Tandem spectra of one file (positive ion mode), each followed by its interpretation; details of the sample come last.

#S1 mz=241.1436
83.0492(31) C5H7O+
111.0440(71) C6H7O2+
112.0473(27)
167.1430(100) C11H19O+
168.1463(85)
195.1378(29) C12H19O2+
196.1412(40)
206.1256(31)
224.1362(39)
241.1431(34) precursor
-> Composition C13H21O4+; not identified further. Retention time: 5.5 min.

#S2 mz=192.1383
91.0543(3) C7H7+ from *c1cccc(C)c1
100.0757(6) C5H10NO+ from *C(=O)N(CC)CC
109.0648(3) C7H9O+
119.0491(100) C8H7O+ from *C(=O)c1cccc(C)c1
133.0647(3) C9H9O+
192.1382(83) precursor
-> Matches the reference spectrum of DEET. Formula C12H17NO, ion [M+H]+, structure CCN(CC)C(=O)c1cccc(C)c1. Regioisomers cannot be ruled out by MS2. Class: Benzenoids / Benzene and substituted derivatives. Retention time: 5.5 min.

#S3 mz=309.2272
97.0649(3)
99.0803(8) C6H11O+
101.0961(3)
115.0753(8) C6H11O2+
117.0909(100) C6H13O2+
175.1328(17) C9H19O3+
233.1748(4) C12H25O4+
309.2261(6) precursor
-> Composition C15H33O6+; not identified further. Likely class: Organooxygen compounds. Retention time: 5.6 min.

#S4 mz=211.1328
81.0700(49) C6H9+
91.0542(30) C7H7+
105.0699(37) C8H9+
119.0855(40) C9H11+
121.1011(24)
123.1167(28) C9H15+
147.1167(100) C11H15+
157.1012(30) C12H13+
165.1274(25) C11H17O+
175.1117(28) C12H15O+
-> Composition C12H19O3+; not identified further. Retention time: 5.6 min.

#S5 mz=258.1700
135.1167(57) C10H15+
145.1011(34) C11H13+
159.1167(44) C12H15+
163.1116(100) C11H15O+
177.1272(38) C12H17O+
195.1378(72) C12H19O2+
205.1222(59) C13H17O2+
209.1172(43) C12H17O3+
227.1277(45) C12H19O4+
240.1573(33)
-> Composition C13H24NO4+; not identified further. Retention time: 5.6 min.

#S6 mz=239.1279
111.0440(52) C6H7O2+
121.1010(100)
137.0595(41) C8H9O2+
139.0752(36) C8H11O2+
157.1011(37) C12H13+
175.1116(91) C12H15O+
193.1221(77) C12H17O2+
203.1064(100) C13H15O2+
221.1171(62) C13H17O3+
239.1269(42) precursor
-> Composition C13H19O4+; not identified further. Retention time: 5.6 min.

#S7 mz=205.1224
91.0542(28) C7H7+
121.0648(24) C8H9O+
121.0760(15)
141.0698(14) C11H9+
145.1010(28) C11H13+
159.1168(38) C12H15+
169.1010(40) C13H13+
177.1270(19) C12H17O+
187.1116(61) C13H15O+
205.1224(100) precursor
-> Composition C13H17O2+; not identified further. Retention time: 5.7 min.

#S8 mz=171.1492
83.0856(13) C6H11+
89.0709(73) C3H9N2O+
97.0647(2)
135.1167(2)
171.1490(100) precursor
-> Ion C9H19N2O+, likely [M+H]+ of C9H18N2O; structure open. Retention time: 5.7 min.
Candidates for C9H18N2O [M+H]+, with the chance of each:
- 2-amino-N-cyclohexylpropanamide, CC(N)C(=O)NC1CCCCC1, p=8%
- 2-(methylamino)-N-(1-methylcyclopentyl)acetamide, CNCC(=O)NC1(C)CCCC1, p=4%
- 1-Cyclohexyl-3-ethylurea, CCNC(=O)NC1CCCCC1, p=4%
- something else, p=84%

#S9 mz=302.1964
107.0856(8) C8H11+
165.0909(20) C10H13O2+
175.1479(10) C13H19+
193.0858(9)
203.1430(62) C14H19O+
211.0964(14)
221.1537(26) C14H21O2+
231.1380(16) C15H19O2+
249.1485(61) C15H21O3+
267.1589(100) C15H23O4+
-> Composition C15H28NO5+; not identified further. Retention time: 5.7 min.

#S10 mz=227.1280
107.0490(11) C7H7O+
121.1010(6)
131.0854(7) C10H11+
145.1010(16) C11H13+
155.0853(25) C12H11+
163.1115(11) C11H15O+
173.0959(45) C12H13O+
191.1064(100) C12H15O2+
209.1170(17) C12H17O3+
227.1276(19) precursor
-> Composition C12H19O4+; not identified further. Retention time: 5.7 min.

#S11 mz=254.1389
82.0651(6) C5H8N+
112.0755(36) C6H10NO+
125.0595(6) C7H9O2+
138.0547(100) C7H8NO2+
143.0700(5) C7H11O3+
190.1223(40) C12H16NO+
192.1379(4) C12H18NO+
218.1173(92) C13H16NO2+
236.1278(37) C13H18NO3+
254.1381(5) precursor
-> Ion C13H20NO4+, likely [M+H]+ of C13H19NO4; structure open. Retention time: 5.8 min.
Candidates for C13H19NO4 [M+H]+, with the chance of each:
- N=C1CCCC(=O)C1=C(O)CCCCCC(=O)O (in silico), p=20%
- something else, p=80%

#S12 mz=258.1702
81.0700(20) C6H9+
111.0439(56) C6H7O2+
145.1010(15) C11H13+
159.1167(17) C12H15+
167.1429(50) C11H19O+
177.1272(22) C12H17O+
195.1377(42) C12H19O2+
205.1221(33) C13H17O2+
223.1327(50) C13H19O3+
241.1432(100) C13H21O4+
-> Composition C13H24NO4+; not identified further. Retention time: 5.8 min.

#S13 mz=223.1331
81.0700(25) C6H9+
83.0492(39) C5H7O+
95.0855(21) C7H11+
107.0854(24) C8H11+
111.0440(100) C6H7O2+
145.1010(22) C11H13+
159.1167(20) C12H15+
167.1429(28) C11H19O+
205.1220(18) C13H17O2+
223.1322(20) precursor
-> Composition C13H19O3+; not identified further. Retention time: 5.8 min.

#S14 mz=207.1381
81.0700(17) C6H9+
109.0647(15) C7H9O+
123.0803(21) C8H11O+
129.0697(14) C10H9+
133.1011(16) C10H13+
147.1166(31) C11H15+
161.1324(55) C12H17+
171.1167(50) C13H15+
189.1272(100) C13H17O+
207.1378(87) precursor
-> Composition C13H19O2+; not identified further. Retention time: 5.9 min.

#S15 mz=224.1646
97.0647(24) C6H9O+
111.0440(49) C6H7O2+
123.0802(27) C8H11O+
147.1166(26) C11H15+
161.1323(70) C12H17+
171.1167(60) C13H15+
179.1428(23) C12H19O+
189.1272(100) C13H17O+
207.1378(87) C13H19O2+
224.1640(28) precursor
-> Composition C13H22NO2+; not identified further. Retention time: 5.9 min.

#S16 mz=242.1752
111.0440(23) C6H7O2+
123.0803(13) C8H11O+
147.1167(16) C11H15+
161.1324(42) C12H17+
171.1168(32) C13H15+
189.1272(72) C13H17O+
207.1378(100) C13H19O2+
224.1643(37) C13H22NO2+
225.1484(18) C13H21O3+
242.1746(18) precursor
-> Composition C13H24NO3+; not identified further. Retention time: 6.0 min.

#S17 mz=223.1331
81.0700(20) C6H9+
93.0699(29) C7H9+
95.0855(15) C7H11+
111.0440(100) C6H7O2+
139.0752(82) C8H11O2+
149.1324(15) C11H17+
159.1168(33) C12H15+
177.1273(78) C12H17O+
205.1222(19) C13H17O2+
223.1323(43) precursor
-> Composition C13H19O3+; not identified further. Retention time: 6.0 min.

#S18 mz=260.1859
81.0700(46) C6H9+
95.0855(90) C7H11+
133.1011(40) C10H13+
161.1324(100) C12H17+
179.1429(79) C12H19O+
197.1534(63) C12H21O2+
214.1801(64) C12H24NO2+
215.1642(91) C12H23O3+
225.1485(45) C13H21O3+
242.1907(33)
-> Composition C13H26NO4+; not identified further. Retention time: 6.0 min.

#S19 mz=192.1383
91.0542(3) C7H7+ from *c1cccc(C)c1
100.0756(6) C5H10NO+ from *C(=O)N(CC)CC
109.0647(3) C7H9O+
119.0491(100) C8H7O+ from *C(=O)c1cccc(C)c1
133.0648(3) C9H9O+
133.1012(2)
134.1045(2)
192.1381(84) precursor
-> Neutral formula C12H17NO ([M+H]+); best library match DEET, SMILES CCN(CC)C(=O)c1cccc(C)c1. Class: Benzenoids / Benzene and substituted derivatives. Retention time: 6.1 min.

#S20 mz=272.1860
99.0440(26) C5H7O2+
121.0647(73) C8H9O+
159.1168(32) C12H15+
169.1010(26) C13H13+
187.1116(65) C13H15O+
205.1222(100) C13H17O2+
222.1488(21) C13H20NO2+
223.1329(27) C13H19O3+
237.1481(20) C14H21O3+
240.1594(32) C13H22NO3+
-> Composition C14H26NO4+; not identified further. Retention time: 6.1 min.

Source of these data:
Source given for the study: environmental samples
Instrument: Q Exactive
Preparation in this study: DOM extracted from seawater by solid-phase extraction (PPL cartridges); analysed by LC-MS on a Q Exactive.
Extract: solid-phase extraction (PPL)
Setting: coral reef
Material: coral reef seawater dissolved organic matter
Method: Q Exactive LC-MS
Title: DOM - Curacao Coral Reef
Accession: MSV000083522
